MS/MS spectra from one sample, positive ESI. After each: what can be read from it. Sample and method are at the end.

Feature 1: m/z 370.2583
81.0698 17 C6H9+
93.0697 11 C7H9+
95.0853 19 C7H11+
105.0697 10 C8H9+
107.0853 17 C8H11+
109.1010 15 C8H13+
113.0595 13 C6H9O2+
119.0852 13 C9H11+
121.1009 19
123.0801 11 C8H11O+
133.1010 14
141.0542 10 C7H9O3+
145.1010 11
147.1164 18 C11H15+
157.0857 14 C8H13O3+
159.1165 13 C12H15+
161.1320 11 C12H17+
165.1270 33 C11H17O+
173.1320 15 C13H17+
175.1476 11 C13H19+
183.1013 24 C10H15O3+
187.1476 16 C14H19+
199.0960 19 C10H15O4+
203.1427 11 C14H19O+
217.1585 10
287.1996 22 C19H27O2+ loss of CH9NO3
289.1790 13 C18H25O3+ loss of C2H11NO2
289.2149 13 C19H29O2+ loss of CH7NO3
293.2101 19 C18H29O3+ loss of C2H7NO2
299.1992 39 C20H27O2+ loss of H9NO3
305.2100 21 C19H29O3+ loss of CH7NO2
317.2095 52 C20H29O3+ loss of 2 H2O + NH3
321.1684 10
335.1834 14
335.2204 100 C20H31O4+ loss of H2O + NH3
353.2317 33 C20H33O5+ loss of NH3
Assignment: Ion C20H36NO5+, likely [M+NH4]+ of C20H32O5; structure open. (p = 0.99). It comes off at 8.3 min.

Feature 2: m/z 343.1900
81.0699 31 C6H9+
83.0854 16 C6H11+
85.0647 15 C5H9O+
93.0698 29 C7H9+
95.0853 40 C7H11+
98.9838 21
105.0697 22 C8H9+
107.0854 29 C8H11+
109.1009 30 C8H13+
113.0959 19 C7H13O+
119.0853 26 C9H11+
121.1008 28
123.0803 15 C8H11O+
123.1168 17 C9H15+
131.0851 17 C10H11+
133.1008 22
135.0800 16 C9H11O+
135.1165 16 C10H15+
143.0103 16
145.1010 22
147.1164 16 C11H15+
149.0958 17 C10H13O+
157.1008 17 C12H13+
159.1165 22 C12H15+
243.0988 19
257.1721 35
279.1368 14 C19H19O2+ loss of C2H8O2
289.2152 14
290.1823 18
297.1477 21 C19H21O3+ loss of C2H6O
308.1923 24
325.0738 23
325.1426 32
325.1794 34 C21H25O3+ loss of H2O
325.2180 16
343.1911 100 C21H27O4+ precursor
Assignment: Composition C21H27O4+; not identified further. (p = 0.92). It comes off at 8.2 min.

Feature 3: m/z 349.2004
81.0699 34 C6H9+
93.0697 29 C7H9+
95.0853 39 C7H11+
105.0696 35 C8H9+
107.0852 40 C8H11+
109.0646 21 C7H9O+
109.1009 34 C8H13+
119.0852 35 C9H11+
121.1009 34
123.0802 19 C8H11O+
131.0851 27 C10H11+
133.1009 31
135.0803 20 C9H11O+
143.0852 17 C11H11+
145.1008 33
147.1165 23 C11H15+
149.0959 21 C10H13O+
157.1011 25 C12H13+
159.1165 35 C12H15+
161.0958 26 C11H13O+
171.1163 18 C13H15+
175.1116 19 C12H15O+
183.1166 17 C14H15+
187.1476 18 C14H19+
197.1324 17 C15H17+
205.1219 25 C13H17O2+
239.1790 23 C18H23+
267.1735 21 C19H23O+ loss of CH6O4
285.1481 22 C18H21O3+ loss of C2H8O2
285.1839 63 C19H25O2+ loss of CH2O2 + H2O
295.1683 19 C20H23O2+ loss of 3 H2O
303.1950 25 C19H27O3+ loss of CH2O2
313.1783 57 C20H25O3+ loss of 2 H2O
313.2151 18
331.1902 96 C20H27O4+ loss of H2O
349.2008 100 C20H29O5+ precursor
Assignment: Ion C20H29O5+, likely [M+H]+ of C20H28O5; structure open. (p = 0.87). It comes off at 8.4 min.

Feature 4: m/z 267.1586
79.0542 5 C6H7+
81.0698 7 C6H9+
85.0647 15 C5H9O+
93.0696 6 C7H9+
95.0852 6 C7H11+
97.0645 5 C6H9O+
105.0696 5 C8H9+
107.0488 4 C7H7O+
107.0853 7 C8H11+
109.0645 4 C7H9O+
109.1008 6 C8H13+
119.0852 10 C9H11+
121.0645 7 C8H9O+
121.1008 6
123.0801 4
125.0594 35 C7H9O2+
133.1008 6
145.1009 4
147.0800 5 C10H11O+
147.1165 6 C11H15+
161.1321 5 C12H17+
165.0906 7 C10H13O2+
165.1271 4 C11H17O+
167.0699 100 C9H11O3+
171.1162 3
175.1113 4
175.1477 4
185.1319 3
189.1270 5 C13H17O+ loss of C2H6O3
203.1426 6 C14H19O+ loss of CH2O2 + H2O
207.1368 5 C13H19O2+ loss of C2H4O2
221.1531 11 C14H21O2+ loss of CH2O2
231.1375 8 C15H19O2+ loss of 2 H2O
249.1476 23 C15H21O3+ loss of H2O
249.1841 6
267.1581 8 C15H23O4+ precursor
Assignment: Composition C15H23O4+; not identified further. (p = 1.00). It comes off at 8.2 min.

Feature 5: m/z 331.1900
81.0698 9 C6H9+
85.0646 6 C5H9O+
93.0696 8 C7H9+
95.0853 11 C7H11+
105.0696 8 C8H9+
107.0853 11 C8H11+
109.0647 6 C7H9O+
109.1009 13 C8H13+
119.0854 8 C9H11+
121.1008 9
123.0802 6 C8H11O+
131.0852 10 C10H11+
133.1008 8
135.0800 6 C9H11O+
143.0852 7 C11H11+
145.0645 18 C10H9O+
145.1009 7
157.1007 6 C12H13+
159.0801 5 C11H11O+
159.1164 7 C12H15+
161.0958 7 C11H13O+
163.0750 5 C10H11O2+
173.0955 5 C12H13O+
175.0752 5 C11H11O2+
175.1115 6 C12H15O+
203.1066 6 C13H15O2+
225.1276 7 C16H17O+
267.1371 7 C18H19O2+ loss of C2H8O2
267.1729 12 C19H23O+ loss of CH2O2 + H2O
271.1677 7 C18H23O2+ loss of C2H4O2
285.1833 23 C19H25O2+ loss of CH2O2
295.1310 7
295.1677 12 C20H23O2+ loss of 2 H2O
313.1419 12
313.1779 32 C20H25O3+ loss of H2O
331.1883 100 C20H27O4+ precursor
Assignment: Composition C20H27O4+; not identified further. (p = 0.99). It comes off at 8.3 min.

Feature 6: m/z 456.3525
81.0700 19 C6H9+
85.0647 16 C5H9O+
89.0595 25 C4H9O2+
93.0697 16 C7H9+
95.0489 16 C6H7O+
95.0853 25 C7H11+
97.0645 13 C6H9O+
99.0438 13 C5H7O2+
99.0801 13 C6H11O+
101.0959 14 C6H13O+
105.0699 14 C8H9+
107.0852 22 C8H11+
109.0646 18 C7H9O+
109.1009 20 C8H13+
115.0752 28 C6H11O2+
117.0907 99 C6H13O2+
119.0854 16 C9H11+
121.1009 17
123.0802 17 C8H11O+
123.1166 12 C9H15+
125.0957 13 C8H13O+
131.1063 100 C7H15O2+
133.1007 15
135.0803 12 C9H11O+
145.1011 12
145.1222 13 C8H17O2+
147.1162 12 C11H15+
149.0961 14 C10H13O+
159.1166 15 C12H15+
173.1320 12 C13H17+
175.1328 41 C9H19O3+
189.1481 37 C10H21O3+
233.1747 19 C12H25O4+
403.2489 21
421.2116 12
447.3440 14
Assignment: Ion C22H50NO8+, likely [M+NH4]+ of C22H46O8; structure open. Class: Organooxygen compounds. (p = 0.97). It comes off at 8.3 min.
Possible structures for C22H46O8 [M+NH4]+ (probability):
  COCC(C)OCC(C)OCC(C)OCC(C)OCC(C)OCC(C)OCC(C)O, p=0.13
  COC(C)COC(C)COC(C)COC(C)COC(C)COC(C)COC(C)CO, p=0.07
  none of these, p=0.80

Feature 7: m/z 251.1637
81.0699 27 C6H9+
85.0647 32 C5H9O+
93.0697 23 C7H9+
95.0853 35 C7H11+
105.0696 26 C8H9+
107.0852 30 C8H11+
109.0645 16 C7H9O+
109.1010 23 C8H13+
119.0852 36 C9H11+
121.1008 27
123.0801 19 C8H11O+
131.0852 24 C10H11+
133.1008 35
135.0801 17 C9H11O+
135.1163 16 C10H15+
145.1008 35
147.1164 34 C11H15+
149.0958 22 C10H13O+
157.1008 16 C12H13+ loss of C3H10O3
159.1165 31 C12H15+ loss of C3H8O3
163.1113 18 C11H15O+ loss of C4H8O2
173.1321 37 C13H17+ loss of C2H6O3
175.1114 31 C12H15O+ loss of C3H8O2
177.0906 15 C11H13O2+ loss of C4H10O
177.1268 14 C12H17O+ loss of C3H6O2
187.1476 37 C14H19+ loss of CH2O2 + H2O
191.1061 18 C12H15O2+ loss of C3H8O
191.1426 38 C13H19O+ loss of C2H4O2
193.1217 16 C12H17O2+ loss of C3H6O
197.1317 15 C15H17+ loss of 3 H2O
205.1221 21 C13H17O2+ loss of C2H6O
205.1582 51 C14H21O+ loss of CH2O2
215.1428 30 C15H19O+ loss of 2 H2O
233.1173 32
233.1530 100 C15H21O2+ loss of H2O
251.1647 81 C15H23O3+ precursor
Assignment: Ion C15H23O3+, likely [M+H]+ of C15H22O3; structure open. (p = 0.89). It comes off at 8.5 min.

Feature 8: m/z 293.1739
81.0698 38 C6H9+
93.0697 29 C7H9+
95.0853 48 C7H11+
99.0438 27 C5H7O2+
105.0695 30 C8H9+
107.0853 41 C8H11+
109.0646 24 C7H9O+
109.1009 39 C8H13+
111.0800 22 C7H11O+
119.0853 36 C9H11+
121.1008 37
123.0801 24 C8H11O+
127.1114 56 C8H15O+
131.0852 23 C10H11+
133.1007 33
135.0801 22 C9H11O+
137.0957 21 C9H13O+
145.1008 33
147.1164 39 C11H15+
149.0957 43 C10H13O+
159.1165 37 C12H15+
161.0960 21 C11H13O+
171.1165 23 C13H15+
173.1322 24 C13H17+
187.1114 21 C13H15O+
187.1475 27 C14H19+
215.1425 33 C15H19O+ loss of C2H6O3
229.1583 43 C16H21O+ loss of CH2O2 + H2O
233.1527 28 C15H21O2+ loss of C2H4O2
247.1684 39 C16H23O2+ loss of CH2O2
257.1530 63 C17H21O2+ loss of 2 H2O
257.1889 22
275.1634 80 C17H23O3+ loss of H2O
275.1994 59
276.1694 34
293.1727 100 C17H25O4+ precursor
Assignment: Composition C17H25O4+; not identified further. (p = 0.98). It comes off at 8.2 min.

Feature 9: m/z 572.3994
99.0804 2
103.0752 11 C5H11O2+
115.0752 8 C6H11O2+
117.0908 34 C6H13O2+
131.0700 100 C6H11O3+
175.1325 13 C9H19O3+
189.1117 8 C9H17O4+
233.1742 4 C12H25O4+
247.1533 3
447.3465 3
Assignment: Ion C27H58NO11+, likely [M+NH4]+ of C27H54O11; structure open. Class: Organooxygen compounds. (p = 0.99). It comes off at 8.4 min.
Possible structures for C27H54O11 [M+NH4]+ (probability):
  CC(O)COC(C)COC(C)COC(C)COC(C)COC(C)COC(C)COC(C)COC(C)C(=O)O (in silico), p=0.21
  CC(O)COC(C)COC(C)COC(C)C(=O)OC(C)COC(C)COC(C)COC(C)COC(C)CO, p=0.06
  CC(O)COC(C)COC(C)COC(C)COC(C)COC(C)COC(C)COC(C)COCCC(=O)O, p=0.04
  none of these, p=0.69

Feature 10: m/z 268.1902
81.0698 6 C6H9+
85.0647 4 C5H9O+
93.0697 2
95.0853 4
105.0696 6 C8H9+
107.0852 4
119.0853 7 C9H11+
121.1008 2
131.0853 4
133.1008 5
135.0801 3
145.1008 5
147.1165 8 C11H15+
153.0905 2
157.1009 9 C12H13+
159.1165 39 C12H15+
161.1322 2
173.1321 6 C13H17+ loss of C2H9NO3
175.1114 31 C12H15O+ loss of C3H11NO2
177.0910 3
177.1269 8 C12H17O+ loss of C3H9NO2
187.1477 26 C14H19+ loss of CH7NO3
191.1425 4 C13H19O+ loss of C2H7NO2
193.1217 3
197.1320 3
205.1220 12 C13H17O2+ loss of C2H9NO
205.1582 18 C14H21O+ loss of CH5NO2
215.1427 12 C15H19O+ loss of 2 H2O + NH3
227.1460 3
233.1531 100 C15H21O2+ loss of H2O + NH3
251.1635 16 C15H23O3+ loss of NH3
268.1915 3 C15H26NO3+ precursor
Assignment: Ion C15H26NO3+, likely [M+NH4]+ of C15H22O3; structure open. Class: Prenol lipids. (p = 0.98). It comes off at 8.2 min.

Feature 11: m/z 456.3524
81.0698 3
89.0596 3
93.0696 3
95.0489 3
95.0853 4
97.0646 2
99.0802 4 C6H11O+
101.0959 4
105.0697 2
107.0854 3
109.0647 3
109.1009 3
115.0751 9 C6H11O2+
117.0907 100 C6H13O2+
119.0853 2
121.1007 3
123.0802 2
131.1063 4 C7H15O2+
133.1008 3
135.1167 2
145.1012 2
147.1162 2
159.1165 2
175.1325 42 C9H19O3+
233.1741 14 C12H25O4+
265.1999 3
291.2156 3
403.2528 3
439.3244 7 C22H47O8+ loss of NH3
447.3463 5
Assignment: Ion C22H50NO8+, likely [M+NH4]+ of C22H46O8; structure open. Class: Organooxygen compounds. (p = 0.99). It comes off at 8.2 min.

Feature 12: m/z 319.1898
81.0699 29 C6H9+
93.0697 28 C7H9+
95.0853 32 C7H11+
105.0697 24 C8H9+
107.0853 32 C8H11+
109.0645 21 C7H9O+
109.1010 29 C8H13+
119.0852 28 C9H11+
121.1009 27
123.0802 17 C8H11O+
131.0852 21 C10H11+
133.1008 28
135.0800 21 C9H11O+
143.0851 18 C11H11+
145.1009 37
147.1167 19 C11H15+
149.0959 38 C10H13O+
157.1009 28 C12H13+
159.1166 25 C12H15+
161.0960 16 C11H13O+
163.1115 23 C11H15O+
171.1166 19 C13H15+
173.1323 18 C13H17+
175.1113 18 C12H15O+
185.1318 18 C14H17+
197.1320 16 C15H17+
201.1270 16 C14H17O+
215.1429 21 C15H19O+
255.1740 21 C18H23O+ loss of CH2O2 + H2O
273.1839 31 C18H25O2+ loss of CH2O2
283.1683 29 C19H23O2+ loss of 2 H2O
283.2047 17
301.1420 29
301.1786 66 C19H25O3+ loss of H2O
301.2150 33
319.1883 100 C19H27O4+ precursor
Assignment: Composition C19H27O4+; not identified further. (p = 1.00). It comes off at 8.3 min.

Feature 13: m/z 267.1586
81.0698 37 C6H9+
85.0647 28 C5H9O+
93.0697 35 C7H9+
95.0853 49 C7H11+
99.0438 21 C5H7O2+
105.0696 31 C8H9+
107.0853 44 C8H11+
109.0645 26 C7H9O+
109.1010 43 C8H13+
119.0852 41 C9H11+
121.0645 31 C8H9O+
121.1009 35
123.0801 26 C8H11O+
127.1114 68 C8H15O+
133.1008 42
135.1164 21 C10H15+
145.1008 24
147.1165 39 C11H15+
149.0959 23 C10H13O+
151.0751 26 C9H11O2+
157.1008 21 C12H13+
161.0957 21 C11H13O+
161.1322 37 C12H17+
167.0700 100 C9H11O3+
175.1116 26 C12H15O+ loss of C3H8O3
175.1477 26 C13H19+ loss of C2H4O4
189.1269 38 C13H17O+ loss of C2H6O3
203.1427 44 C14H19O+ loss of CH2O2 + H2O
207.1376 38 C13H19O2+ loss of C2H4O2
221.1532 58 C14H21O2+ loss of CH2O2
225.0907 55
231.1377 45 C15H19O2+ loss of 2 H2O
235.1326 21 C14H19O3+ loss of CH4O
249.1479 99 C15H21O3+ loss of H2O
249.1842 40
267.1587 53 C15H23O4+ precursor
Assignment: Composition C15H23O4+; not identified further. (p = 0.99). It comes off at 8.3 min.

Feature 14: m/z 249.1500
81.0699 14 C6H9+
93.0697 14 C7H9+
95.0853 17 C7H11+
105.0696 18 C8H9+
107.0853 17 C8H11+
109.0646 16 C7H9O+
109.1010 16 C8H13+
119.0853 23 C9H11+
121.1009 15
123.0438 13 C7H7O2+
131.0853 13 C10H11+
133.1008 20
135.0800 11 C9H11O+
143.0852 15 C11H11+
145.1009 25
147.0800 13 C10H11O+
147.1165 16 C11H15+
157.1008 16 C12H13+ loss of C3H8O3
159.1166 13 C12H15+ loss of C3H6O3
161.0958 15 C11H13O+ loss of C4H8O2
161.1322 15 C12H17+ loss of C3H4O3
171.1164 18 C13H15+ loss of C2H6O3
173.0956 14 C12H13O+ loss of C3H8O2
175.0749 12 C11H11O2+ loss of C4H10O
175.1114 15 C12H15O+ loss of C3H6O2
175.1476 12 C13H19+ loss of C2H2O3
185.1321 26 C14H17+ loss of CH2O2 + H2O
189.0905 20 C12H13O2+ loss of C3H8O
189.1269 30 C13H17O+ loss of C2H4O2
191.1061 13 C12H15O2+ loss of C3H6O
203.1427 53 C14H19O+ loss of CH2O2
213.1270 23 C15H17O+ loss of 2 H2O
231.1020 26
231.1375 69 C15H19O2+ loss of H2O
231.1722 12
249.1481 100 C15H21O3+ precursor
Assignment: Composition C15H21O3+; not identified further. Class: Prenol lipids. (p = 0.92). It comes off at 8.3 min.
Possible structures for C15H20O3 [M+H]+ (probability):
  Damsin, C=C1C(=O)OC2C1CCC(C)C1CCC(=O)C12C, p=0.09
  parthenolide, C=C1C(=O)OC2C1CCC(C)=CCCC1(C)OC21, p=0.08
  none of these, p=0.83

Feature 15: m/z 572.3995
81.0697 2
85.0647 4 C5H9O+
87.0439 3
93.0696 2
95.0488 2
95.0853 3
97.0646 4
99.0804 4
101.0595 5 C5H9O2+
103.0751 16 C5H11O2+
107.0853 3
109.0647 2
109.1010 2
115.0751 14 C6H11O2+
117.0907 33 C6H13O2+
125.0960 2
131.0700 100 C6H11O3+
133.1009 3
171.1009 2
171.1165 2
175.1325 13 C9H19O3+
189.1116 47 C9H17O4+
229.1431 4
233.1745 3
247.1533 6 C12H23O5+
447.3482 4
Assignment: Ion C27H58NO11+, likely [M+NH4]+ of C27H54O11; structure open. Class: Organooxygen compounds. (p = 0.95). It comes off at 8.3 min.
Possible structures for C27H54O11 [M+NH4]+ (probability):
  CC(O)COC(C)COC(C)COC(C)COC(C)COC(C)COC(C)COC(C)COC(C)C(=O)O (in silico), p=0.21
  CC(O)COC(C)COC(C)COC(C)C(=O)OC(C)COC(C)COC(C)COC(C)COC(C)CO, p=0.06
  CC(O)COC(C)COC(C)COC(C)COC(C)COC(C)COC(C)COC(C)COCCC(=O)O, p=0.04
  none of these, p=0.69

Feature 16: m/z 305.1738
81.0698 37 C6H9+
91.0539 17 C7H7+
93.0696 27 C7H9+
95.0853 28 C7H11+
105.0696 57 C8H9+
107.0852 41 C8H11+
109.1009 24 C8H13+
111.0802 14 C7H11O+
119.0852 50 C9H11+
121.1008 19
125.0956 14 C8H13O+
127.1114 44 C8H15O+
133.1007 17
135.1164 42 C10H15+
145.1007 37
147.1164 13 C11H15+
149.1321 17 C11H17+
155.1062 18 C9H15O2+
157.1008 31 C12H13+
159.1164 36 C12H15+
171.1163 17 C13H15+
173.1319 15 C13H17+
183.1376 15 C11H19O2+
185.1320 21 C14H17+
199.1111 65 C14H15O+
199.1476 23 C15H19+
201.1271 13 C14H17O+
201.1631 26 C15H21+
213.1629 18 C16H21+ loss of C2H4O4
227.1425 40 C16H19O+ loss of C2H6O3
241.1581 20 C17H21O+ loss of CH2O2 + H2O
245.1530 14 C16H21O2+ loss of C2H4O2
259.1691 28 C17H23O2+ loss of CH2O2
273.1471 17 C17H21O3+ loss of CH4O
287.1634 43 C18H23O3+ loss of H2O
305.1735 100 C18H25O4+ precursor
Assignment: Composition C18H25O4+; not identified further. (p = 0.99). It comes off at 8.4 min.

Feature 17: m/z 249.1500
81.0699 19 C6H9+
85.0647 37 C5H9O+
93.0697 19 C7H9+
95.0489 30 C6H7O+
95.0853 17 C7H11+
105.0696 26 C8H9+
107.0853 23 C8H11+
109.0645 16 C7H9O+
109.1010 16 C8H13+
119.0852 33 C9H11+
121.1009 19
131.0851 20 C10H11+
133.1008 27
135.0801 14 C9H11O+
143.0852 21 C11H11+
145.1008 37
147.0800 21 C10H11O+
147.1165 22 C11H15+
157.1008 20 C12H13+ loss of C3H8O3
161.0958 21 C11H13O+ loss of C4H8O2
161.1322 20 C12H17+ loss of C3H4O3
171.1164 24 C13H15+ loss of C2H6O3
173.0957 17 C12H13O+ loss of C3H8O2
175.0749 17 C11H11O2+ loss of C4H10O
175.1114 19 C12H15O+ loss of C3H6O2
175.1478 17 C13H19+ loss of C2H2O3
185.1320 36 C14H17+ loss of CH2O2 + H2O
189.0906 22 C12H13O2+ loss of C3H8O
189.1268 37 C13H17O+ loss of C2H4O2
191.1061 16 C12H15O2+ loss of C3H6O
203.1426 49 C14H19O+ loss of CH2O2
213.1270 25 C15H17O+ loss of 2 H2O
231.1021 21
231.1375 80 C15H19O2+ loss of H2O
231.1726 17
249.1478 100 C15H21O3+ precursor
Assignment: Composition C15H21O3+; not identified further. Class: Prenol lipids. (p = 0.92). It comes off at 8.2 min.
Possible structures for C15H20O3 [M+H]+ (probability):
  Damsin, C=C1C(=O)OC2C1CCC(C)C1CCC(=O)C12C, p=0.09
  parthenolide, C=C1C(=O)OC2C1CCC(C)=CCCC1(C)OC21, p=0.08
  none of these, p=0.83

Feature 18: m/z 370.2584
81.0699 13 C6H9+
93.0695 12 C7H9+
95.0853 19 C7H11+
101.0595 12 C5H9O2+
105.0695 11 C8H9+
107.0853 17 C8H11+
109.1009 16 C8H13+
119.0853 15 C9H11+
121.1009 17
123.1164 10 C9H15+
133.1007 19
135.0801 44 C9H11O+
135.1163 9 C10H15+
145.1008 15
147.1164 19 C11H15+
149.0957 10 C10H13O+
159.1163 10 C12H15+
161.0957 29 C11H13O+
173.1320 11 C13H17+
185.1319 12 C14H17+
187.1111 10 C13H15O+
189.1272 12 C13H17O+
213.1272 15
253.1947 11 C19H25+
271.2050 23 C19H27O+ loss of CH9NO4
289.1793 17 C18H25O3+ loss of C2H11NO2
289.2151 36 C19H29O2+ loss of CH7NO3
299.1996 34 C20H27O2+ loss of H9NO3
303.1579 10
307.1891 13 C18H27O4+ loss of C2H9NO
317.1736 16
317.2105 49 C20H29O3+ loss of 2 H2O + NH3
321.1685 16
335.1833 27
335.2210 100 C20H31O4+ loss of H2O + NH3
353.1942 11
Assignment: Ion C20H36NO5+, likely [M+NH4]+ of C20H32O5; structure open. (p = 0.96). It comes off at 8.2 min.
